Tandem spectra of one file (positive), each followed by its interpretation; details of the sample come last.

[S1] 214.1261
57.0704:23[C4H9+] 71.0858:19[C5H11+] 84.9597:3 102.0008:100[C3H4NOS+] 103.0041:1 140.1425:1 158.9274:2 176.9389:2 204.9337:1 214.1260:35[C11H20NOS+ precursor]
Result: C11H19NOS, seen as [M+H]+; assigned to Octhilinone, CCCCCCCCn1sccc1=O. Estimated probability 0.97. Retention time: 5.3 min.
Possible structures for C11H19NOS [M+H]+ (probability): Octhilinone, CCCCCCCCn1sccc1=O 0.97; none of these 0.03

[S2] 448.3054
76.0395:50[C2H6NO2+] 81.0701:10[C6H9+] 93.0698:7[C7H9+] 95.0856:8[C7H11+] 107.0854:11[C8H11+] 109.1011:7[C8H13+] 119.0855:12[C9H11+] 121.1013:9[C9H13+] 131.0852:7[C10H11+] 133.1014:10[C10H13+] 145.1012:10[C11H13+] 147.1168:9[C11H15+] 157.1011:9[C12H13+] 158.0812:28[C7H12NO3+] 159.1168:14[C12H15+] 161.1326:7[C12H17+] 171.1166:7[C13H15+] 183.1167:10[C14H15+] 185.1324:10[C14H17+] 197.1330:7[C15H17+] 199.1482:17[C15H19+] 201.1631:8[C15H21+] 209.1325:41[C16H17+] 211.1480:12[C16H19+] 213.1637:30[C16H21+] 223.1480:8[C17H19+] 225.1636:12[C17H21+] 227.1432:28[C16H19O+] 227.1785:18[C17H23+] 241.1949:11[C18H25+] 319.2418:52[C24H31+] 337.2524:76[C24H33O+] 338.2552:13 412.2844:100[C26H38NO3+ (2 H2O lost)] 413.2870:15 430.2946:15[C26H40NO4+ (H2O lost)]
Result: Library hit: glycocholic acid; C26H43NO6; [M+H-H2O]+; CC(CCC(=O)NCC(=O)O)C1CCC2C3C(O)CC4CC(O)CCC4(C)C3CC(O)C12C. Retention time: 4.5 min.

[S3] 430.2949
76.0395:63[C2H6NO2+] 81.0700:11[C6H9+] 85.0648:9[C5H9O+] 95.0855:12[C7H11+] 105.0698:10[C8H9+] 107.0856:14[C8H11+] 109.1012:9[C8H13+] 119.0855:10[C9H11+] 121.1012:9[C9H13+] 133.1010:10[C10H13+] 145.1011:12[C11H13+] 147.1168:12[C11H15+] 157.1013:12[C12H13+] 158.0812:38[C7H12NO3+] 159.1169:22[C12H15+] 161.1326:9[C12H17+] 171.1168:11[C13H15+] 183.1167:10[C14H15+] 185.1325:13[C14H17+] 199.1479:25[C15H19+] 209.1324:46[C16H17+] 211.1481:16[C16H19+] 213.1636:28[C16H21+] 223.1480:9[C17H19+] 225.1637:12[C17H21+] 227.1432:35[C16H19O+] 227.1786:18[C17H23+] 229.1586:8[C16H21O+] 241.1952:11[C18H25+] 295.2420:9[C22H31+] 319.2419:59[C24H31+] 337.2525:89[C24H33O+ (C2H7NO3 lost)] 338.2554:11 412.2845:100[C26H38NO3+ (H2O lost)] 413.2881:15 430.2951:11[C26H40NO4+ precursor]
Result: Composition C26H40NO4+; not identified further. Estimated probability 1.00. Retention time: 4.5 min.

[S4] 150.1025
50.9113:1 68.0500:2[C4H6N+ (C4H6N2 lost)] 69.0450:4[C3H5N2+ (C5H7N lost)] 81.0444:2[C4H5N2+ (C4H7N lost)] 82.9450:12 83.0604:4[C4H7N2+ (C4H5N lost)] 91.0543:3[C7H7+ (CH5N3 lost)] 93.0449:13[C5H5N2+ (C3H7N lost)] 94.0652:2[C6H8N+ (C2H4N2 lost)] 109.0761:24[C6H9N2+ (C2H3N lost)] 110.0601:14 110.0716:8[C5H8N3+ (C3H4 lost)] 110.0838:20 123.0913:3[C7H11N2+ (HCN lost)] 133.0759:33[C8H9N2+ (NH3 lost)] 134.0711:32[C7H8N3+ (CH4 lost)] 150.1024:100[C8H12N3+ precursor]
Result: Composition C8H12N3+; not identified further. Estimated probability 1.00. Retention time: 11.8 min.

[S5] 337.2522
85.0646:4[C5H9O+] 91.8685:5 97.0942:4 123.0820:4 157.1011:5[C12H13+] 171.1163:4[C13H15+] 181.1010:4[C14H13+] 183.1169:6[C14H15+] 199.1475:4[C15H19+] 209.1324:100[C16H17+] 210.1355:4 211.1475:5[C16H19+] 227.1430:41[C16H19O+] 237.1639:6[C18H21+] 242.2203:3 293.2259:7[C22H29+ (C2H4O lost)] 319.2418:38[C24H31+ (H2O lost)] 320.2453:5 337.2522:60[C24H33O+ precursor]
Result: Tentative composition C24H33O+. Estimated probability 0.84. Retention time: 4.5 min.

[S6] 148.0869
63.9195:1 64.9276:2 66.0342:18[C4H4N+ (C4H6N2 lost)] 80.0497:2[C5H6N+ (C3H4N2 lost)] 80.9480:15 90.9250:1 90.9765:1 95.9457:1 107.0604:35[C6H7N2+ (C2H3N lost)] 108.0629:1 121.0760:2[C7H9N2+ (HCN lost)] 123.9642:3 124.9677:3 125.0709:1 148.0867:100[C8H10N3+ precursor]
Result: Composition C8H10N3+; not identified further. Estimated probability 1.00. Retention time: 11.8 min.

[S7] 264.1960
67.0801:3 128.9531:6 137.0469:25[C7H7NO2+•] 152.0706:100[C8H10NO2+] 153.9957:3 158.1031:4 234.2212:4 264.1957:84[C16H26NO2+ precursor]
Result: Composition C16H26NO2+; not identified further. Estimated probability 0.94. Retention time: 7.2 min.
Possible structures for C16H25NO2 [M+H]+ (probability): 2-ethylhexyl 4-(methylamino)benzoate, CCCCC(CC)COC(=O)c1ccc(NC)cc1 0.18; none of these 0.82

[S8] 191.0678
58.0657:41 84.9599:12 86.0309:4 90.9614:4 105.0700:7[C8H9+ (CH3NaO3 lost)] 109.9513:4 133.0646:11[C9H9O+ (H3NaO2 lost)] 135.0439:100[C8H7O2+ (CH5NaO lost)]
Result: Composition C9H12NaO3+; not identified further. Another ion of the same compound would help confirm this. Estimated probability 0.93. Retention time: 2.6 min.

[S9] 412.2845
76.0395:63[C2H6NO2+] 81.0700:15[C6H9+] 93.0698:10[C7H9+] 95.0855:14[C7H11+] 105.0698:15[C8H9+] 107.0855:16[C8H11+] 109.1011:10[C8H13+] 119.0854:12[C9H11+] 121.1011:10[C9H13+] 131.0853:10[C10H11+] 133.1011:15[C10H13+] 145.1013:13[C11H13+] 147.1168:13[C11H15+] 157.1011:13[C12H13+] 158.0811:35[C7H12NO3+] 159.1168:21[C12H15+] 171.1167:11[C13H15+] 173.1323:10[C13H17+] 183.1166:10[C14H15+] 185.1323:15[C14H17+] 199.1480:24[C15H19+] 201.1633:9[C15H21+] 209.1324:54[C16H17+] 211.1481:20[C16H19+] 213.1637:29[C16H21+] 223.1482:11[C17H19+] 225.1637:15[C17H21+] 227.1432:38[C16H19O+] 227.1785:21[C17H23+] 241.1951:11[C18H25+] 295.2417:10[C22H31+] 319.2419:62[C24H31+ (C2H7NO3 lost)] 320.2455:10 337.2526:100[C24H33O+ (C2H5NO2 lost)] 338.2556:15 412.2844:77[C26H38NO3+ precursor]
Result: C26H38NO3+; most likely C26H41NO5 as [M+H-2H2O]+. No structure assigned. Estimated probability 0.90. Retention time: 4.5 min.

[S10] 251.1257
110.9026:6 125.9847:6 193.0834:87[C9H14NaO3+ (C3H6O lost)] 251.1256:100[C12H20NaO4+ precursor]
Result: Composition C12H20NaO4+; not identified further. Estimated probability 0.92. Retention time: 8.8 min.

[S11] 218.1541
91.0543:27[C7H7+] 95.0136:4 105.0700:11[C8H9+] 135.8298:4 143.0858:7[C11H11+ (C3H9NO lost)] 145.1011:11[C11H13+ (C3H7NO lost)] 154.9421:7 172.9524:24 187.1122:6[C13H15O+ (CH5N lost)] 218.1540:100[C14H20NO+ precursor]
Result: Composition C14H20NO+; not identified further. Estimated probability 0.99. Retention time: 4.4 min.

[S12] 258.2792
55.0177:7 58.0656:55[C3H8N+] 62.0605:11[C2H8NO+] 64.9776:8 141.0716:7 149.0938:8 167.0511:7 170.0561:8 258.2794:100[C16H36NO+ precursor]
Result: Composition C16H36NO+; not identified further. Estimated probability 0.96. Retention time: 11.9 min.

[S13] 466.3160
76.0395:34[C2H6NO2+] 81.0700:5[C6H9+] 95.0857:4[C7H11+] 107.0855:8[C8H11+] 109.1011:6[C8H13+] 119.0859:6[C9H11+] 121.1011:6[C9H13+] 135.1168:5[C10H15+] 145.1007:6[C11H13+] 147.1172:7[C11H15+] 157.1011:6[C12H13+] 158.0813:21[C7H12NO3+] 159.1172:12[C12H15+] 161.1323:6[C12H17+] 185.1326:4[C14H17+] 199.1482:9[C15H19+] 209.1325:31[C16H17+] 210.1355:5 211.1482:8[C16H19+] 213.1637:19[C16H21+] 225.1641:8[C17H21+] 227.1433:17[C16H19O+] 227.1789:15[C17H23+] 229.1591:5 237.1649:5[C18H21+] 241.1592:5[C17H21O+] 241.1941:6 243.1747:6[C17H23O+] 319.2421:44[C24H31+] 320.2466:5 337.2527:77[C24H33O+] 338.2557:13 355.2623:14 412.2845:100[C26H38NO3+ (3 H2O lost)] 413.2885:11 430.2947:17[C26H40NO4+ (2 H2O lost)]
Result: [M+H]+, C26H43NO6, CC(CCC(=O)NCC(=O)O)C1CCC2C3C(O)CC4CC(O)CCC4(C)C3CC(O)C12C, glycocholic acid [level 2]. Retention time: 4.5 min.

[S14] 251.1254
98.8651:7 193.0833:100[C9H14NaO3+ (C3H6O lost)] 239.9342:8 251.1255:87[C12H20NaO4+ precursor]
Result: Composition C12H20NaO4+; not identified further. Estimated probability 0.93. Retention time: 11.3 min.

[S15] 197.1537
57.0704:66[C4H9+] 59.0780:5 65.9177:6 95.0855:10[C7H11+] 113.9636:11 115.9643:14 133.9746:8 141.0910:100[C8H13O2+ (C4H8 lost)] 197.1533:64[C12H21O2+ precursor]
Result: C12H21O2+; most likely C12H20O2 as [M+H]+. No structure assigned. Estimated probability 0.94. Retention time: 5.7 min.
Possible structures for C12H20O2 [M+H]+ (probability): 2-tert-butyl-5,5-dimethylcyclohexane-1,3-dione, CC1(C)CC(=O)C(C(C)(C)C)C(=O)C1 0.44; 5,5-dimethyl-3-(2-methylpropoxy)cyclohex-2-en-1-one, CC(C)COC1=CC(=O)CC(C)(C)C1 0.06; none of these 0.50

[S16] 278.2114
80.9480:13 82.9344:4 149.0238:8 151.0626:40[C8H9NO2+•] 166.0863:100[C9H12NO2+] 167.0898:5 186.8565:5 278.2112:91[C17H28NO2+ precursor]
Result: C17H27NO2, seen as [M+H]+; assigned to 2-Ethylhexyl 4-(dimethylamino)benzoate, CCCCC(CC)COC(=O)c1ccc(N(C)C)cc1. Estimated probability 0.94. Retention time: 7.7 min.
Possible structures for C17H27NO2 [M+H]+ (probability): 2-Ethylhexyl 4-(dimethylamino)benzoate, CCCCC(CC)COC(=O)c1ccc(N(C)C)cc1 0.94; none of these 0.06

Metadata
Instrument: Q Exactive
Sample metadata: method: C18 reverse phase, positive ESI, Q Exactive; material: deoxycholic acid; run type: standard
Data set: ONR Primary Bile acids
Keywords: GNPS, Metabolomics, Bile acids
Repository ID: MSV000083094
